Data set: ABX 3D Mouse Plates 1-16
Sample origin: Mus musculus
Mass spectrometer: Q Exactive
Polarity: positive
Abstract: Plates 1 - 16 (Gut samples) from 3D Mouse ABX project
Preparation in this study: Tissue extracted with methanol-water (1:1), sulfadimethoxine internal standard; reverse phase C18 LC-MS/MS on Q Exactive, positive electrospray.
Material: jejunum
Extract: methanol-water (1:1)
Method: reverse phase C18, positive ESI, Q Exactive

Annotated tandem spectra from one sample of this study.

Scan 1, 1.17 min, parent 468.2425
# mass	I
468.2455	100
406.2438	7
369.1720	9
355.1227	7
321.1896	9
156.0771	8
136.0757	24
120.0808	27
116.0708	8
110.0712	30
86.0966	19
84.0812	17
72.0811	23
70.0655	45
Likely formula C19H35N5O7 ([M+Na]+, ion C19H35N5NaO7+). This ion alone may not settle the call. (p = 0.90).
Fragment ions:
  m/z 70.0655 C4H8N+
  m/z 72.0811 C4H10N+
  m/z 84.0812 C5H10N+
  m/z 86.0966 C5H12N+
  m/z 110.0712 C5H8N3+
  m/z 116.0708 C5H10NO2+
  m/z 120.0808 C8H10N+
  m/z 136.0757 C8H10NO+
  m/z 156.0771 C6H10N3O2+
  m/z 355.1227 C12H20N4NaO7+
  m/z 406.2438 C18H33N5NaO4+ (CH2O3 lost)
  m/z 468.2455 C19H35N5NaO7+ precursor

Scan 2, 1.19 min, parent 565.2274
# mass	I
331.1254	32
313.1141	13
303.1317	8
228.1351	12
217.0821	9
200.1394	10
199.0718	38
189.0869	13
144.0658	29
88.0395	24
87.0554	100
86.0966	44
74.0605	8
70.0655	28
Likely formula C21H36N6O10S ([M+H]+, ion C21H37N6O10S+). (p = 0.95).
Fragment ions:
  m/z 70.0655 C4H8N+
  m/z 74.0605 C3H8NO+
  m/z 86.0966 C5H12N+
  m/z 87.0554 C3H7N2O+
  m/z 88.0395 C3H6NO2+
  m/z 144.0658 C6H10NO3+
  m/z 189.0869 C7H13N2O4+
  m/z 200.1394 C9H18N3O2+
  m/z 217.0821 C8H13N2O5+
  m/z 228.1351 C10H18N3O3+
  m/z 331.1254 C12H19N4O7+

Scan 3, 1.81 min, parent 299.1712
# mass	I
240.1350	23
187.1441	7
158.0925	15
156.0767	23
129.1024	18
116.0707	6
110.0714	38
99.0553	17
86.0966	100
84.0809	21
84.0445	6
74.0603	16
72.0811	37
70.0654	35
Formula only (level 4): C13H22N4O4, [M+H]+.
Fragment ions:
  m/z 70.0654 C4H8N+
  m/z 72.0811 C4H10N+
  m/z 74.0603 C3H8NO+
  m/z 84.0445 C4H6NO+
  m/z 84.0809 C5H10N+
  m/z 86.0966 C5H12N+
  m/z 99.0553 C4H7N2O+
  m/z 110.0714 C5H8N3+
  m/z 116.0707 C5H10NO2+
  m/z 156.0767 C6H10N3O2+
  m/z 158.0925 C6H12N3O2+
  m/z 187.1441 C9H19N2O2+
  m/z 240.1350 C11H18N3O3+ (C2H5NO lost)

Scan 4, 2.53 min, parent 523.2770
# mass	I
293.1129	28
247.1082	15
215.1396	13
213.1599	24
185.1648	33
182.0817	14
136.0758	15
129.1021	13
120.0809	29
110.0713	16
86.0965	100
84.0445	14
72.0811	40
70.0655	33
Likely formula C25H38N4O8 ([M+H]+, ion C25H39N4O8+). Class: Polypeptides. (p = 0.97).
Fragment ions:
  m/z 70.0655 C4H8N+
  m/z 72.0811 C4H10N+
  m/z 84.0445 C4H6NO+
  m/z 86.0965 C5H12N+
  m/z 110.0713 C5H8N3+
  m/z 120.0809 C8H10N+
  m/z 136.0758 C8H10NO+
  m/z 182.0817 C9H12NO3+
  m/z 185.1648 C10H21N2O+
  m/z 213.1599 C11H21N2O2+
  m/z 215.1396 C10H19N2O3+
  m/z 247.1082 C13H15N2O3+
  m/z 293.1129 C14H17N2O5+
Structure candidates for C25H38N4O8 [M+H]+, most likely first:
  0.15 CC(C)CC(NC(=O)C(N)C(C)C)C(=O)NC(CCC(=O)O)C(=O)NC(Cc1ccc(O)cc1)C(=O)O (in silico)
  0.85 not listed

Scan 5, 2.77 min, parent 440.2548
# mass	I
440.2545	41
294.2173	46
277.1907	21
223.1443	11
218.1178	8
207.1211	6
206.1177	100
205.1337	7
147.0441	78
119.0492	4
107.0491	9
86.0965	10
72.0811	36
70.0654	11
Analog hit: Dicoumaroyl Spermidine | O=C(C=Cc1ccc(O)cc1)NCCCCNCCCNC(=O)C=Cc1ccc(O)cc1 | [M+H]+ | delta +2.0157 | +H2. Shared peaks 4, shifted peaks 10. That gives C25H33N3O4 ([M+H]+). Treat the relationship as a lead only.
Fragment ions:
  m/z 72.0811 C4H10N+
  m/z 119.0492 C8H7O+
  m/z 147.0441 C9H7O2+
  m/z 205.1337 C12H17N2O+
  m/z 206.1177 C12H16NO2+
  m/z 223.1443 C12H19N2O2+
  m/z 277.1907 C16H25N2O2+
  m/z 294.2173 C16H28N3O2+
  m/z 440.2545 C25H34N3O4+ precursor

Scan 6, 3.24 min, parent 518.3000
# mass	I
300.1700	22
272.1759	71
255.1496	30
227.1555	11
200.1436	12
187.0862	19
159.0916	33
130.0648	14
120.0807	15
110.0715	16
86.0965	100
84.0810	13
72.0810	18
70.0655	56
Likely formula C26H39N5O6 ([M+H]+, ion C26H40N5O6+). Class: Polypeptides. (p = 0.91).
Fragment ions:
  m/z 70.0655 C4H8N+
  m/z 72.0810 C4H10N+
  m/z 84.0810 C5H10N+
  m/z 86.0965 C5H12N+
  m/z 110.0715 C5H8N3+
  m/z 120.0807 C8H10N+
  m/z 130.0648 C9H8N+
  m/z 159.0916 C10H11N2+
  m/z 187.0862 C11H11N2O+
  m/z 200.1436 C14H18N+
  m/z 255.1496 C16H19N2O+
  m/z 272.1759 C16H22N3O+
  m/z 300.1700 C17H22N3O2+

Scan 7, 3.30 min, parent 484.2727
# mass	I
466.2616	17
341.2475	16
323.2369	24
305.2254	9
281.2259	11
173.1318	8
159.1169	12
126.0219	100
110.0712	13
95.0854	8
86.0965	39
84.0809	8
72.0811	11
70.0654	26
Tentative composition C25H42NO6S+. (p = 0.57).
Fragment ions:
  m/z 70.0654 C4H8N+
  m/z 72.0811 C4H10N+
  m/z 84.0809 C5H10N+
  m/z 86.0965 C5H12N+
  m/z 95.0854 C7H11+
  m/z 126.0219 C2H8NO3S+
  m/z 159.1169 C12H15+
  m/z 173.1318 C13H17+
  m/z 281.2259 C21H29+
  m/z 305.2254 C23H29+
  m/z 323.2369 C23H31O+
  m/z 341.2475 C23H33O2+
  m/z 466.2616 C25H40NO5S+ (H2O lost)
Structure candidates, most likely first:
  0.07 CC(CC(=O)NCCS(=O)(=O)O)C1CCC2C3C(O)CC4CC(=O)CCC4(C)C3CCC12C as [M+H]+ (in silico)
  0.04 CC(CC(=O)NCCS(=O)(=O)O)C1CCC2C3C(O)C(O)C4CC(O)CCC4(C)C3CCC12C as [M+H-H2O]+ (in silico)
  0.89 not listed

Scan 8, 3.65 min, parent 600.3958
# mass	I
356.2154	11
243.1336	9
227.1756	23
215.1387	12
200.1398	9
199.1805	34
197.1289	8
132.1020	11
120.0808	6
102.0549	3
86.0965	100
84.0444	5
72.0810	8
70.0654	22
Likely formula C29H53N5O8 ([M+H]+, ion C29H54N5O8+). (p = 0.98).
Fragment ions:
  m/z 70.0654 C4H8N+
  m/z 72.0810 C4H10N+
  m/z 84.0444 C4H6NO+
  m/z 86.0965 C5H12N+
  m/z 120.0808 C8H10N+
  m/z 132.1020 C6H14NO2+
  m/z 197.1289 C10H17N2O2+
  m/z 199.1805 C11H23N2O+
  m/z 200.1398 C9H18N3O2+
  m/z 215.1387 C10H19N2O3+
  m/z 227.1756 C12H23N2O2+
  m/z 243.1336 C11H19N2O4+

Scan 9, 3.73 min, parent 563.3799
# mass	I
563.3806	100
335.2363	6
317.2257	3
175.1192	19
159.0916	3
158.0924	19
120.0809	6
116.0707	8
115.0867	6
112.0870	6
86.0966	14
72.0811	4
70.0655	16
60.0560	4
Tentative composition C30H51N4O6+. (p = 0.69).
Fragment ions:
  m/z 70.0655 C4H8N+
  m/z 72.0811 C4H10N+
  m/z 86.0966 C5H12N+
  m/z 112.0870 C5H10N3+
  m/z 115.0867 C5H11N2O+
  m/z 116.0707 C5H10NO2+
  m/z 120.0809 C8H10N+
  m/z 158.0924 C6H12N3O2+
  m/z 159.0916 C10H11N2+
  m/z 175.1192 C6H15N4O2+
  m/z 563.3806 C30H51N4O6+ precursor

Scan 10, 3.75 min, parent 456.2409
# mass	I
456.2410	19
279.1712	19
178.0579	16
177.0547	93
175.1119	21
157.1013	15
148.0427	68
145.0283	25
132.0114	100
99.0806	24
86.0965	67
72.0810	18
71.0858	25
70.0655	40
Precursor ion composition C23H38NO6S+; no structure assigned.
Fragment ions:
  m/z 70.0655 C4H8N+
  m/z 71.0858 C5H11+
  m/z 72.0810 C4H10N+
  m/z 86.0965 C5H12N+
  m/z 99.0806 C6H11O+
  m/z 132.0114 C4H6NO2S+
  m/z 145.0283 C9H5O2+
  m/z 148.0427 C5H10NO2S+
  m/z 157.1013 C12H13+
  m/z 175.1119 C12H15O+
  m/z 177.0547 C10H9O3+
  m/z 456.2410 C23H38NO6S+ precursor

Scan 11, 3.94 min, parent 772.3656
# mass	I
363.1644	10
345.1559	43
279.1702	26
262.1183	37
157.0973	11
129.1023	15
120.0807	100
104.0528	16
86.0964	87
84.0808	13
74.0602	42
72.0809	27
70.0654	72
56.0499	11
Composition C37H54N7O9S+; not identified further. Class: Carboxylic acids and derivatives. (p = 0.98).
Fragment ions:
  m/z 56.0499 C3H6N+
  m/z 70.0654 C4H8N+
  m/z 72.0809 C4H10N+
  m/z 74.0602 C3H8NO+
  m/z 84.0808 C5H10N+
  m/z 86.0964 C5H12N+
  m/z 104.0528 C4H10NS+
  m/z 120.0807 C8H10N+
  m/z 157.0973 C7H13N2O2+
  m/z 262.1183 C13H16N3O3+
  m/z 279.1702 C15H23N2O3+

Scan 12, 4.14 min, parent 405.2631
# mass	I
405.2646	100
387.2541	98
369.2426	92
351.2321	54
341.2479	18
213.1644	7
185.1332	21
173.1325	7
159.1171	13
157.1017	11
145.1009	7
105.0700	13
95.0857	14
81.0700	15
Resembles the [M+H]+ spectrum of Dehydrocholic acid (CC(CCC(=O)O)C1CCC2C3C(=O)CC4CC(=O)CCC4(C)C3CC(=O)C12C, m/z 403.2479); the precursor differs by +H2. 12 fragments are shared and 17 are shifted. So [M+H]+ of C24H36O5. The link is tentative.
Fragment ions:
  m/z 81.0700 C6H9+
  m/z 95.0857 C7H11+
  m/z 105.0700 C8H9+
  m/z 145.1009 C11H13+
  m/z 157.1017 C12H13+
  m/z 159.1171 C12H15+
  m/z 173.1325 C13H17+
  m/z 185.1332 C14H17+
  m/z 213.1644 C16H21+
  m/z 341.2479 C23H33O2+ (CH2O2 + H2O lost)
  m/z 351.2321 C24H31O2+ (3 H2O lost)
  m/z 369.2426 C24H33O3+ (2 H2O lost)
  m/z 387.2541 C24H35O4+ (H2O lost)
  m/z 405.2646 C24H37O5+ precursor

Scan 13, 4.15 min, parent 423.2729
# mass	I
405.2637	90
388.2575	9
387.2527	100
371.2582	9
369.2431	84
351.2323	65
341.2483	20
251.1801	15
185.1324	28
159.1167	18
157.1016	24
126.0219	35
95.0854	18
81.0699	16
Likely formula C24H38O6 ([M+H]+, ion C24H39O6+). Class: Steroids and steroid derivatives. (p = 0.86).
Fragment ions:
  m/z 81.0699 C6H9+
  m/z 95.0854 C7H11+
  m/z 157.1016 C12H13+
  m/z 159.1167 C12H15+
  m/z 185.1324 C14H17+
  m/z 341.2483 C23H33O2+ (CH6O4 lost)
  m/z 351.2323 C24H31O2+ (H8O4 lost)
  m/z 369.2431 C24H33O3+ (3 H2O lost)
  m/z 387.2527 C24H35O4+ (2 H2O lost)
  m/z 405.2637 C24H37O5+ (H2O lost)
Structure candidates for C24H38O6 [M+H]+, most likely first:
  0.16 CC(CCC(=O)O)C1CCC2C3C(O)CC4CC(O)CCC4(C)C3C(=O)C(O)C12C
  0.13 CC(CCC(=O)O)C1CCC2C3C(=O)C(O)C4CC(O)CCC4(C)C3CC(O)C12C
  0.71 not listed

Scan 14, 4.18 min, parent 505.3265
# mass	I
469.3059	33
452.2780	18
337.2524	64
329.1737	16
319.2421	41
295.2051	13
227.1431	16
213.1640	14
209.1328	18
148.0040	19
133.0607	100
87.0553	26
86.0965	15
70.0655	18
Composition C28H45N2O6+; not identified further. Class: Steroids and steroid derivatives. (p = 1.00).
Fragment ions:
  m/z 70.0655 C4H8N+
  m/z 86.0965 C5H12N+
  m/z 87.0553 C3H7N2O+
  m/z 133.0607 C4H9N2O3+
  m/z 209.1328 C16H17+
  m/z 213.1640 C16H21+
  m/z 227.1431 C16H19O+
  m/z 295.2051 C21H27O+
  m/z 329.1737 C20H25O4+
  m/z 337.2524 C24H33O+
  m/z 452.2780 C28H38NO4+ (2 H2O + NH3 lost)
  m/z 469.3059 C28H41N2O4+ (2 H2O lost)

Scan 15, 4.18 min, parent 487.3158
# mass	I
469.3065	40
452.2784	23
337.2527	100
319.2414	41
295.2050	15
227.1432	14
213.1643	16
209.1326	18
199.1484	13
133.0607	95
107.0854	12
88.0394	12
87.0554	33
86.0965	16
Composition C28H43N2O5+; not identified further. Class: Steroids and steroid derivatives. (p = 0.99).
Fragment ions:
  m/z 86.0965 C5H12N+
  m/z 87.0554 C3H7N2O+
  m/z 88.0394 C3H6NO2+
  m/z 107.0854 C8H11+
  m/z 133.0607 C4H9N2O3+
  m/z 199.1484 C15H19+
  m/z 209.1326 C16H17+
  m/z 213.1643 C16H21+
  m/z 227.1432 C16H19O+
  m/z 295.2050 C21H27O+
  m/z 319.2414 C24H31+
  m/z 337.2527 C24H33O+
  m/z 452.2784 C28H38NO4+ (H2O + NH3 lost)
  m/z 469.3065 C28H41N2O4+ (H2O lost)

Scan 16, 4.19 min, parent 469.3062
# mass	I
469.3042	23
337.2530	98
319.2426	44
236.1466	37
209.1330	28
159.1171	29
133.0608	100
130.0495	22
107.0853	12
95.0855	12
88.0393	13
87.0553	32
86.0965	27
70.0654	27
Composition C28H41N2O4+; not identified further. Class: Steroids and steroid derivatives. (p = 1.00) Co-elutes with 14, which gives this ion as a fragment: possibly formed in the source.
Fragment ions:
  m/z 70.0654 C4H8N+
  m/z 86.0965 C5H12N+
  m/z 87.0553 C3H7N2O+
  m/z 88.0393 C3H6NO2+
  m/z 95.0855 C7H11+
  m/z 107.0853 C8H11+
  m/z 130.0495 C5H8NO3+
  m/z 133.0608 C4H9N2O3+
  m/z 159.1171 C12H15+
  m/z 209.1330 C16H17+
  m/z 319.2426 C24H31+
  m/z 337.2530 C24H33O+
  m/z 469.3042 C28H41N2O4+ precursor

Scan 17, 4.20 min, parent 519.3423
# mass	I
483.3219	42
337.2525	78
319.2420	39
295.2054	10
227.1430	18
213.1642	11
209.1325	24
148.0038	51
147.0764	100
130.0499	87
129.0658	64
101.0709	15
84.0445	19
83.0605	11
Composition C29H47N2O6+; not identified further. Class: Steroids and steroid derivatives. (p = 0.99).
Fragment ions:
  m/z 83.0605 C4H7N2+
  m/z 84.0445 C4H6NO+
  m/z 101.0709 C4H9N2O+
  m/z 129.0658 C5H9N2O2+
  m/z 130.0499 C5H8NO3+
  m/z 147.0764 C5H11N2O3+
  m/z 209.1325 C16H17+
  m/z 213.1642 C16H21+
  m/z 227.1430 C16H19O+
  m/z 295.2054 C21H27O+
  m/z 337.2525 C24H33O+
  m/z 483.3219 C29H43N2O4+ (2 H2O lost)

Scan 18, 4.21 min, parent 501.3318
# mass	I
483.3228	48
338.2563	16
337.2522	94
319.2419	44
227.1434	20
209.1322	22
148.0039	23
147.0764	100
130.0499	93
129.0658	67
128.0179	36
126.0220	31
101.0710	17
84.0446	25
Composition C29H45N2O5+; not identified further. Class: Steroids and steroid derivatives. (p = 0.98).
Fragment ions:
  m/z 84.0446 C4H6NO+
  m/z 101.0710 C4H9N2O+
  m/z 129.0658 C5H9N2O2+
  m/z 130.0499 C5H8NO3+
  m/z 147.0764 C5H11N2O3+
  m/z 209.1322 C16H17+
  m/z 227.1434 C16H19O+
  m/z 319.2419 C24H31+
  m/z 337.2522 C24H33O+
  m/z 483.3228 C29H43N2O4+ (H2O lost)

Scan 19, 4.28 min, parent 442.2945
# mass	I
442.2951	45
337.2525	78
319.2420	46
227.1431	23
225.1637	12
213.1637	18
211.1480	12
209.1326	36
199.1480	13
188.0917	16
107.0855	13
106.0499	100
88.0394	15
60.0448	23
Level 3: related to the [M+H-2H2O]+ ion of Ser-DCA, CC(CCC(=O)NC(CO)C(=O)O)C1CCC2C3CCC4CC(O)CCC4(C)C3CC(O)C12C, with -H2 (-2.0157 Da). (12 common, 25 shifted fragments) That gives C27H40NO4+. The link is tentative.
Fragment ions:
  m/z 88.0394 C3H6NO2+
  m/z 106.0499 C3H8NO3+
  m/z 107.0855 C8H11+
  m/z 188.0917 C8H14NO4+
  m/z 199.1480 C15H19+
  m/z 209.1326 C16H17+
  m/z 211.1480 C16H19+
  m/z 213.1637 C16H21+
  m/z 225.1637 C17H21+
  m/z 227.1431 C16H19O+
  m/z 319.2420 C24H31+
  m/z 337.2525 C24H33O+
  m/z 442.2951 C27H40NO4+ precursor

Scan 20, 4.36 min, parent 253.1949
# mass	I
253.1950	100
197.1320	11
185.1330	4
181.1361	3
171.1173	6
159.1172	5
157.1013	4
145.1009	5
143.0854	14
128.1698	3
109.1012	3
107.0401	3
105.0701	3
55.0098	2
Composition C19H25+; not identified further. (p = 1.00).
Fragment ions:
  m/z 105.0701 C8H9+
  m/z 109.1012 C8H13+
  m/z 143.0854 C11H11+
  m/z 145.1009 C11H13+
  m/z 157.1013 C12H13+ (C7H12 lost)
  m/z 159.1172 C12H15+ (C7H10 lost)
  m/z 171.1173 C13H15+ (C6H10 lost)
  m/z 185.1330 C14H17+ (C5H8 lost)
  m/z 197.1320 C15H17+ (C4H8 lost)
  m/z 253.1950 C19H25+ precursor

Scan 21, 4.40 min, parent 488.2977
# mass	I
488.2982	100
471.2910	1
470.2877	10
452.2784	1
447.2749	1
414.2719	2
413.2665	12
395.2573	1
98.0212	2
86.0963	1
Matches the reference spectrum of glycocholic acid. Formula C26H43NO6, ion [M+Na]+, structure CC(CCC(=O)NCC(=O)O)C1CCC2C3C(O)CC4CC(O)CCC4(C)C3CC(O)C12C. Compound class: Lipids and lipid-like molecules > Steroids and steroid derivatives.
Fragment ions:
  m/z 98.0212 C2H5NNaO2+
  m/z 413.2665 C24H38NaO4+ (C2H5NO2 lost)
  m/z 470.2877 C26H41NNaO5+ (H2O lost)
  m/z 488.2982 C26H43NNaO6+ precursor

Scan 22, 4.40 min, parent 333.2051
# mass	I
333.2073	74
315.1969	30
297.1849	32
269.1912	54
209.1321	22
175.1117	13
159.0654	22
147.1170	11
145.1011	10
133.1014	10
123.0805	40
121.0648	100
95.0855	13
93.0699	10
Composition C20H29O4+; not identified further. Class: Steroids and steroid derivatives. (p = 1.00).
Fragment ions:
  m/z 93.0699 C7H9+
  m/z 95.0855 C7H11+
  m/z 121.0648 C8H9O+
  m/z 123.0805 C8H11O+
  m/z 133.1014 C10H13+
  m/z 145.1011 C11H13+
  m/z 147.1170 C11H15+
  m/z 159.0654 C7H11O4+
  m/z 175.1117 C12H15O+
  m/z 269.1912 C19H25O+ (CH2O2 + H2O lost)
  m/z 297.1849 C20H25O2+ (2 H2O lost)
  m/z 333.2073 C20H29O4+ precursor

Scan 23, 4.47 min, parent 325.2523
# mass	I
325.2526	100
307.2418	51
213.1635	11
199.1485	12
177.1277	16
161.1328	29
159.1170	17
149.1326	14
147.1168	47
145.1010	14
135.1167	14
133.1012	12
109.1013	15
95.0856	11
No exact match. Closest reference: pregnenolone, CC(=O)C1CCC2C3CC=C4CC(O)CCC4(C)C3CCC12C ([M+H-H2O]+ 299.2369), shifted by +26.0157 (+C2H2). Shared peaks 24, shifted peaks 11. Ion formula C23H33O+. Probably C2H2 more (two carbons and a double bond); the site is not known. The formula is firmer than the structure.
Fragment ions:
  m/z 95.0856 C7H11+
  m/z 109.1013 C8H13+
  m/z 133.1012 C10H13+
  m/z 135.1167 C10H15+
  m/z 145.1010 C11H13+
  m/z 147.1168 C11H15+
  m/z 149.1326 C11H17+
  m/z 159.1170 C12H15+
  m/z 161.1328 C12H17+
  m/z 177.1277 C12H17O+
  m/z 199.1485 C15H19+
  m/z 213.1635 C16H21+
  m/z 307.2418 C23H31+ (H2O lost)
  m/z 325.2526 C23H33O+ precursor

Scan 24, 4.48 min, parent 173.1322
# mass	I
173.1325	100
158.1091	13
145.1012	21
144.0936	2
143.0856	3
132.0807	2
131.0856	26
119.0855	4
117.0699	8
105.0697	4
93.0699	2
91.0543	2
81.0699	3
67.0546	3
Composition C13H17+; not identified further. (p = 1.00).
Fragment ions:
  m/z 67.0546 C5H7+
  m/z 81.0699 C6H9+ (C7H8 lost)
  m/z 91.0543 C7H7+ (C6H10 lost)
  m/z 93.0699 C7H9+ (C6H8 lost)
  m/z 105.0697 C8H9+ (C5H8 lost)
  m/z 117.0699 C9H9+ (C4H8 lost)
  m/z 119.0855 C9H11+ (C4H6 lost)
  m/z 131.0856 C10H11+ (C3H6 lost)
  m/z 143.0856 C11H11+ (C2H6 lost)
  m/z 145.1012 C11H13+ (C2H4 lost)
  m/z 158.1091 C12H14+•
  m/z 173.1325 C13H17+ precursor

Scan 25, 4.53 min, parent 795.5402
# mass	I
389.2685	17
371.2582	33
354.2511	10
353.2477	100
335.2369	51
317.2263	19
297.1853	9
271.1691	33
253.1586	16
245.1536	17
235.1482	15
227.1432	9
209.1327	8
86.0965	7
Composition C48H75O9+; not identified further. This ion alone may not settle the call. (p = 0.95).
Fragment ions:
  m/z 209.1327 C16H17+
  m/z 227.1432 C16H19O+
  m/z 235.1482 C18H19+
  m/z 245.1536 C16H21O2+
  m/z 253.1586 C18H21O+
  m/z 271.1691 C18H23O2+
  m/z 297.1853 C20H25O2+
  m/z 317.2263 C24H29+
  m/z 335.2369 C24H31O+
  m/z 353.2477 C24H33O2+
  m/z 371.2582 C24H35O3+
  m/z 389.2685 C24H37O4+

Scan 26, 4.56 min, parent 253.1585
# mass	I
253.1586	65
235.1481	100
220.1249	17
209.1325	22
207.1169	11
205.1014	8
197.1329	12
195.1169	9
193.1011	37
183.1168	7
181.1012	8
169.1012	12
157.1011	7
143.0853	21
Composition C18H21O+; not identified further. (p = 0.99) Co-elutes with 25, which gives this ion as a fragment: possibly formed in the source.
Fragment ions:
  m/z 143.0853 C11H11+
  m/z 157.1011 C12H13+ (C6H8O lost)
  m/z 169.1012 C13H13+ (C5H8O lost)
  m/z 181.1012 C14H13+ (C4H8O lost)
  m/z 183.1168 C14H15+ (C4H6O lost)
  m/z 193.1011 C15H13+ (C3H8O lost)
  m/z 195.1169 C15H15+ (C3H6O lost)
  m/z 197.1329 C15H17+ (C3H4O lost)
  m/z 205.1014 C16H13+ (C2H8O lost)
  m/z 207.1169 C16H15+ (C2H6O lost)
  m/z 209.1325 C16H17+ (C2H4O lost)
  m/z 220.1249 C17H16+•
  m/z 235.1481 C18H19+ (H2O lost)
  m/z 253.1586 C18H21O+ precursor

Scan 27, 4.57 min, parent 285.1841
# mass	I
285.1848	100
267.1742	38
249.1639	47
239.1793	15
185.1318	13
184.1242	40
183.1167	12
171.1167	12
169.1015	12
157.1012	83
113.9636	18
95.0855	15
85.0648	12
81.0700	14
Composition C19H25O2+; not identified further. (p = 0.99).
Fragment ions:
  m/z 81.0700 C6H9+
  m/z 85.0648 C5H9O+
  m/z 95.0855 C7H11+
  m/z 157.1012 C12H13+
  m/z 169.1015 C13H13+
  m/z 171.1167 C13H15+
  m/z 183.1167 C14H15+
  m/z 184.1242 C14H16+•
  m/z 185.1318 C14H17+
  m/z 239.1793 C18H23+ (CH2O2 lost)
  m/z 249.1639 C19H21+ (2 H2O lost)
  m/z 267.1742 C19H23O+ (H2O lost)
  m/z 285.1848 C19H25O2+ precursor

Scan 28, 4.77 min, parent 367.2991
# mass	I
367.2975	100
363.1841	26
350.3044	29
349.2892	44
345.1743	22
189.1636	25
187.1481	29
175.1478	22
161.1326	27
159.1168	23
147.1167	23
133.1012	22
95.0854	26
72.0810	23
Composition C26H39O+; not identified further. Class: Steroids and steroid derivatives. (p = 0.97).
Fragment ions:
  m/z 95.0854 C7H11+
  m/z 133.1012 C10H13+
  m/z 147.1167 C11H15+
  m/z 159.1168 C12H15+
  m/z 161.1326 C12H17+
  m/z 175.1478 C13H19+
  m/z 187.1481 C14H19+
  m/z 189.1636 C14H21+
  m/z 349.2892 C26H37+ (H2O lost)
  m/z 367.2975 C26H39O+ precursor
Structure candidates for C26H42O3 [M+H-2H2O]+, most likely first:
  0.11 CCC(=O)CCC(C)C1CCC2C3C(O)C=C4CC(O)CCC4(C)C3CCC12C (in silico)
  0.05 CC12CCC(O)CC1=CCC1C2CCC2(C)C(CCCC3(O)CCOC3)CCC12
  0.03 C=CC(=O)CCC(C)C1CCC2C3CC(O)C4CC(O)CCC4(C)C3CCC12C (in silico)
  0.81 not listed

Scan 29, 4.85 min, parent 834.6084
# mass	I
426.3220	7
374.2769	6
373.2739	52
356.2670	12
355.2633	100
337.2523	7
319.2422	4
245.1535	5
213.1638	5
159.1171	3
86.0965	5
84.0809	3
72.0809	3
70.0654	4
Tentative: cholic acid (C24H40O5, [2M+NH4]+), CC(CCC(=O)O)C1CCC2C3C(O)CC4CC(O)CCC4(C)C3CC(O)C12C, or a close isomer. Compound class: Lipids and lipid-like molecules > Steroids and steroid derivatives.
Fragment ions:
  m/z 213.1638 C16H21+
  m/z 245.1535 C16H21O2+
  m/z 319.2422 C24H31+
  m/z 337.2523 C24H33O+
  m/z 355.2633 C24H35O2+
  m/z 373.2739 C24H37O3+
  m/z 426.3220 C24H44NO5+

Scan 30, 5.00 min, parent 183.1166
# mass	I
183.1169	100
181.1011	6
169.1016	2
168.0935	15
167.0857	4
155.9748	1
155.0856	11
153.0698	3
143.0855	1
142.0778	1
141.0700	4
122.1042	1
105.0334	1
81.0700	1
Composition C14H15+; not identified further. (p = 1.00).
Fragment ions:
  m/z 81.0700 C6H9+
  m/z 141.0700 C11H9+ (C3H6 lost)
  m/z 143.0855 C11H11+ (C3H4 lost)
  m/z 153.0698 C12H9+ (C2H6 lost)
  m/z 155.0856 C12H11+ (C2H4 lost)
  m/z 167.0857 C13H11+ (CH4 lost)
  m/z 168.0935 C13H12+•
  m/z 169.1016 C13H13+ (CH2 lost)
  m/z 183.1169 C14H15+ precursor

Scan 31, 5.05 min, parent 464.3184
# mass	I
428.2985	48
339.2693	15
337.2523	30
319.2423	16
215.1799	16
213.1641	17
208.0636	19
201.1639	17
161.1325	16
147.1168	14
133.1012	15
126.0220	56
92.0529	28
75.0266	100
Tentative composition C27H46NO3S+. (p = 0.69).
Fragment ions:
  m/z 75.0266 C3H7S+
  m/z 92.0529 C3H10NS+
  m/z 126.0220 C2H8NO3S+
  m/z 133.1012 C10H13+
  m/z 147.1168 C11H15+
  m/z 161.1325 C12H17+
  m/z 201.1639 C15H21+
  m/z 213.1641 C16H21+
  m/z 215.1799 C16H23+
  m/z 319.2423 C24H31+
  m/z 337.2523 C24H33O+
  m/z 339.2693 C24H35O+
  m/z 428.2985 C27H42NOS+ (2 H2O lost)

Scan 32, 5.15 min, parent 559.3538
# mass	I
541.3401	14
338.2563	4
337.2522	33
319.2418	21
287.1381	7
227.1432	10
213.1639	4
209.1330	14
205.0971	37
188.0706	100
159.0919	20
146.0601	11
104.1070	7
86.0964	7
Composition C35H47N2O4+; not identified further. Class: Steroids and steroid derivatives. (p = 1.00).
Fragment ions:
  m/z 86.0964 C5H12N+
  m/z 104.1070 C5H14NO+
  m/z 146.0601 C9H8NO+
  m/z 159.0919 C10H11N2+
  m/z 188.0706 C11H10NO2+
  m/z 205.0971 C11H13N2O2+
  m/z 209.1330 C16H17+
  m/z 227.1432 C16H19O+
  m/z 287.1381 C16H19N2O3+
  m/z 319.2418 C24H31+
  m/z 337.2522 C24H33O+

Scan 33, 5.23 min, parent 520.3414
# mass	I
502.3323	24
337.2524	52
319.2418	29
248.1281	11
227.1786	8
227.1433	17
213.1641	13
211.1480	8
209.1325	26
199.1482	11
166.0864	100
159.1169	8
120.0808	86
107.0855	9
C33H49NO6, seen as [M+H-2H2O]+. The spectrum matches Phe-CA, CC(CCC(=O)NC(Cc1ccccc1)C(=O)O)C1CCC2C3C(O)CC4CC(O)CCC4(C)C3CC(O)C12C (MSI level 2). The isomer Phe-gMCA (CC(CCC(=O)NC(Cc1ccccc1)C(=O)O)C1CCC2C3C(O)C(O)C4CC(O)CCC4(C)C3CCC12C) fits about as well.
Fragment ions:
  m/z 107.0855 C8H11+
  m/z 120.0808 C8H10N+
  m/z 159.1169 C12H15+
  m/z 166.0864 C9H12NO2+
  m/z 199.1482 C15H19+
  m/z 209.1325 C16H17+
  m/z 211.1480 C16H19+
  m/z 213.1641 C16H21+
  m/z 227.1433 C16H19O+
  m/z 227.1786 C17H23+
  m/z 248.1281 C14H18NO3+
  m/z 319.2418 C24H31+
  m/z 337.2524 C24H33O+
  m/z 502.3323 C33H44NO3+ (H2O lost)
